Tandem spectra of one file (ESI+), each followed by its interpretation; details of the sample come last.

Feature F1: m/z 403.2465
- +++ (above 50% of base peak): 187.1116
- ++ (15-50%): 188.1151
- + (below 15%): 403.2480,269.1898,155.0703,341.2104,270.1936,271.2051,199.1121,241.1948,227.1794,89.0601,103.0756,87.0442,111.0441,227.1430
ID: C24H35O5+; most likely C24H34O5 as [M+H]+. No structure assigned. Confidence 0.94. tR 358 s.
Possible structures for C24H34O5 [M+H]+ (probability): CC(C)c1ccc2c(c1)C(=O)CC1C(C)(C(=O)OCCOCCO)CCCC21C (in silico), p=0.18; something else, p=0.82

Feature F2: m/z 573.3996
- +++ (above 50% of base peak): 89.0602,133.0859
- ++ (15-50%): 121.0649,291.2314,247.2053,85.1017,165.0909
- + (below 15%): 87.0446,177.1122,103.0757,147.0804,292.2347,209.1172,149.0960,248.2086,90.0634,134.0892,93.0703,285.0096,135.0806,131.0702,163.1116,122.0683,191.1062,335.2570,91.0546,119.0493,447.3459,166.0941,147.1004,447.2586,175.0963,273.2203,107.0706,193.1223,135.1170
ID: Ion formula C31H57O9+; adduct and structure open. Likely class: Phenol ethers. Confidence 0.97. tR 403 s.

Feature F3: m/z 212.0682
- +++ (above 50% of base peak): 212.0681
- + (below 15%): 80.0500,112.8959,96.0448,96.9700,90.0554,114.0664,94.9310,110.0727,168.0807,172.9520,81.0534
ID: Ion formula C8H15KNO3+; adduct and structure open. Another ion of the same compound would help confirm this. Confidence 0.93. tR 19 s.

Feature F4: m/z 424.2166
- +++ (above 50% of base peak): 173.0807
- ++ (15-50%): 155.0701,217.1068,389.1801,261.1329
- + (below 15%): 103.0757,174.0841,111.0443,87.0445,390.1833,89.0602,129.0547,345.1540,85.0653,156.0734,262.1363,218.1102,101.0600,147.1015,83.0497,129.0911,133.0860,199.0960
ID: C18H34NO10+; most likely C18H30O10 as [M+NH4]+. No structure assigned. Likely class: Carboxylic acids and derivatives. Confidence 0.98. tR 197 s.
Possible structures for C18H30O10 [M+NH4]+ (probability): O=C(O)CCCCC(=O)OCCOCCOCCOC(=O)CCCCC(=O)O, p=0.30; O=C(CCCCC(=O)OCCOC(=O)CCCCC(=O)OCCO)OCCO, p=0.05; O=C(O)CCCCC(=O)OCCOCCOC(=O)CCCCC(=O)OCCO (in silico), p=0.03; something else, p=0.62

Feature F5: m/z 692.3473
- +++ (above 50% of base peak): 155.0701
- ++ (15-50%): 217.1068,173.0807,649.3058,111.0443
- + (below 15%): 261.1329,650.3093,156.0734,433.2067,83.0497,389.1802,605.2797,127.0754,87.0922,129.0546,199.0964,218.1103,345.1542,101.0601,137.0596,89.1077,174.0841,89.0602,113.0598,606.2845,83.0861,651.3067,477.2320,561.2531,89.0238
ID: Ion formula C32H54NO15+; adduct and structure open. Another ion of the same compound would help confirm this. Confidence 0.93. tR 296 s.

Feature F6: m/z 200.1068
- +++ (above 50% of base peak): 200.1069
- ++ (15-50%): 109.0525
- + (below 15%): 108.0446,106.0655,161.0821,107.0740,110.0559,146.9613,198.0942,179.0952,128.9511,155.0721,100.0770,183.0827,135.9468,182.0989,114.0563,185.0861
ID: Main product ions: 108.0446 C6H6NO+, 106.0655 C7H8N+. C13H14NO+; most likely C13H13NO as [M+H]+. No structure assigned. Likely class: Benzene and substituted derivatives. Confidence 1.00. tR 280 s.

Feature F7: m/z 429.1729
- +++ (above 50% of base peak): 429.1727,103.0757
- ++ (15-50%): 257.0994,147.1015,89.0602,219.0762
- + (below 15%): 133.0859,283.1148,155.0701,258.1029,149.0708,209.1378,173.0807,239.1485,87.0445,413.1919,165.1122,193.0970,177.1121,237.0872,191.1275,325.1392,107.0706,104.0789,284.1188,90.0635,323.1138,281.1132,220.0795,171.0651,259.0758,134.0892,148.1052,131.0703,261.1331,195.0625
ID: C18H30NaO10+; most likely C18H30O10 as [M+Na]+. No structure assigned. Likely class: Carboxylic acids and derivatives. Another ion of the same compound would help confirm this. Confidence 0.93. tR 199 s.

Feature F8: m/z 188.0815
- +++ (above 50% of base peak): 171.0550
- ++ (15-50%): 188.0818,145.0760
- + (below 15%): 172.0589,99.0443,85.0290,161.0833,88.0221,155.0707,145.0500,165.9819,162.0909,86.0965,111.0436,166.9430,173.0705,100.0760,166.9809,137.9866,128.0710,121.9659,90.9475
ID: Peaks explained: 171.0550 C10H7N2O+, 145.0760 C9H9N2+. C10H10N3O+; most likely C10H9N3O as [M+H]+. No structure assigned. Confidence 0.93. tR 37 s.

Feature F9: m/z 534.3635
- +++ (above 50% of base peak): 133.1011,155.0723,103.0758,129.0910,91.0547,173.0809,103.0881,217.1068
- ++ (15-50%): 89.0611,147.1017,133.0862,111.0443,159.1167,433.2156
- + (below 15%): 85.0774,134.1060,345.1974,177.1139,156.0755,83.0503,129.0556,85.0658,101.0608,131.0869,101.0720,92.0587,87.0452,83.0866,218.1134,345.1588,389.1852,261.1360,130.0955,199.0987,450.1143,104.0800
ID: Fragments: 173.0809 C8H13O4+, 129.0910 C7H13O2+, 103.0758 C5H11O2+, 91.0547 C7H7+. Ion formula C27H52NO9+; adduct and structure open. Confidence 0.94. tR 308 s.

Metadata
Species: Homo sapiens
Mass spectrometer: Q Exactive
Study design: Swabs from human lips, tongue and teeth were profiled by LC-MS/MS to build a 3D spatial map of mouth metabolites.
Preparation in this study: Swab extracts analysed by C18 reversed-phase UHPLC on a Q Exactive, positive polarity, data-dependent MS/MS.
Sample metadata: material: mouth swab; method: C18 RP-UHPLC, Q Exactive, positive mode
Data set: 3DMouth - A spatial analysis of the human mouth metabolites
